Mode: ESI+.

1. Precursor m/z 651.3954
{"ms2": [[98.0748,612],[109.0283,940,"C6H5O2+"],[111.0446,3059,"C6H7O2+"],[113.0582,1716],[115.0738,627],[125.0601,895,"C7H9O2+"],[127.0381,940,"C6H7O3+"],[129.0545,5419,"C6H9O3+"],[135.1152,2075],[136.1157,701],[147.0656,3791,"C6H11O4+"],[148.0658,925],[151.0780,657],[153.0547,1865,"C8H9O3+"],[153.1271,7358,"C10H17O+"],[154.1299,2015],[157.0515,1194],[171.0635,1836],[171.1374,9999,"C10H19O2+"],[172.1411,2851],[173.0765,851],[189.1477,3552,"C10H21O3+"],[195.0687,731],[201.0759,1493,"C9H13O5+"],[213.0757,2239,"C10H13O5+"],[231.0840,851],[239.0888,4343],[240.0975,1881],[241.0955,1627],[257.1029,2583,"C12H17O6+"],[258.1002,761],[275.1100,5239,"C12H19O7+"],[281.1766,627,"C16H25O4+"],[293.1232,4775,"C12H21O8+"],[294.1253,1254],[341.2670,1045,"C20H37O4+"]]}
Best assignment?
Ion C32H59O13+, likely [M+H]+ of C32H58O13; structure open. Likely class: Fatty Acyls. RT 2035 s.
Structure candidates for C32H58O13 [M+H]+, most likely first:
49% Rha-Rha-C10-C10, CCCCCCCC(CC(=O)O)OC(=O)CC(CCCCCCC)OC1OC(C)C(O)C(O)C1OC1OC(C)C(O)C(O)C1O
8% CCCCCCCC(CC(=O)O)OC(=O)CC(CCCCCCC)OC1OC(C)C(O)C(OC2OC(C)C(O)C(O)C2O)C1O
43% other

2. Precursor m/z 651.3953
{"ms2": [[111.0433,2054,"C6H7O2+"],[113.0586,561,"C6H9O2+"],[129.0540,3874,"C6H9O3+"],[135.1166,2035,"C10H15+"],[147.0650,3964,"C6H11O4+"],[153.0534,1496,"C8H9O3+"],[153.1267,6718,"C10H17O+"],[154.1293,550],[157.0510,468,"C7H9O4+"],[159.0651,600,"C7H11O4+"],[171.0651,1244,"C8H11O4+"],[171.1372,9999,"C10H19O2+"],[172.1410,2015],[183.0632,604],[189.1479,2331,"C10H21O3+"],[190.1512,444],[201.0747,1115,"C9H13O5+"],[213.0758,970,"C10H13O5+"],[221.0802,479,"C12H13O4+"],[239.0914,4160,"C12H15O5+"],[240.0940,1025],[257.1033,2210,"C12H17O6+"],[275.1135,2527,"C12H19O7+"],[293.1230,5209,"C12H21O8+"],[294.1246,1326],[341.2715,737,"C20H37O4+"],[359.2765,792,"C20H39O5+"],[360.2813,402]]}
Identity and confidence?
Ion C32H59O13+, likely [M+H]+ of C32H58O13; structure open. RT 2031 s.
Structure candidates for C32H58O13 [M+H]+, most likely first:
49% Rha-Rha-C10-C10, CCCCCCCC(CC(=O)O)OC(=O)CC(CCCCCCC)OC1OC(C)C(O)C(O)C1OC1OC(C)C(O)C(O)C1O
8% CCCCCCCC(CC(=O)O)OC(=O)CC(CCCCCCC)OC1OC(C)C(O)C(OC2OC(C)C(O)C(O)C2O)C1O
43% other

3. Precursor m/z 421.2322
{"ms2": [[107.0887,454],[120.9659,714],[121.1031,866],[141.0884,801,"C6H14NaO2+"],[146.9821,9999,"C2H5NaO4P+"],[149.0234,454],[164.9926,931],[167.9058,909],[181.0536,454],[184.0669,671],[185.1075,563],[203.0436,1861,"C6H13NaO4P+"],[205.1948,541],[221.0547,5971,"C6H15NaO5P+"],[222.0572,1732],[223.0512,779],[241.1611,541],[265.0707,584],[270.8873,476],[321.1459,6083,"C12H27NaO6P+"],[322.1499,1233],[323.1560,519],[347.1506,563],[377.2159,671],[421.2375,2793,"precursor"]]}
What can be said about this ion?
Formula C18H39O7P, ion [M+Na]+. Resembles Tri(butoxyethyl)phosphate (CCCCOCCOP(=O)(OCCOCCCC)OCCOCCCC) but not peak for peak; possibly an isomer. Class: Organic phosphoric acids and derivatives. RT 2120 s.

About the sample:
Organism or sample type: Pseudomonas aeruginosa
Acquired on: maXis
Preparation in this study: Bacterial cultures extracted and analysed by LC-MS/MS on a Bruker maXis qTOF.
Sample: strain: PAO1 phzF2 transposon mutant; genotype: phzF2 transposon insertion mutant
Study: Paeruginosa PAO1 - PhzF2 metabolomics
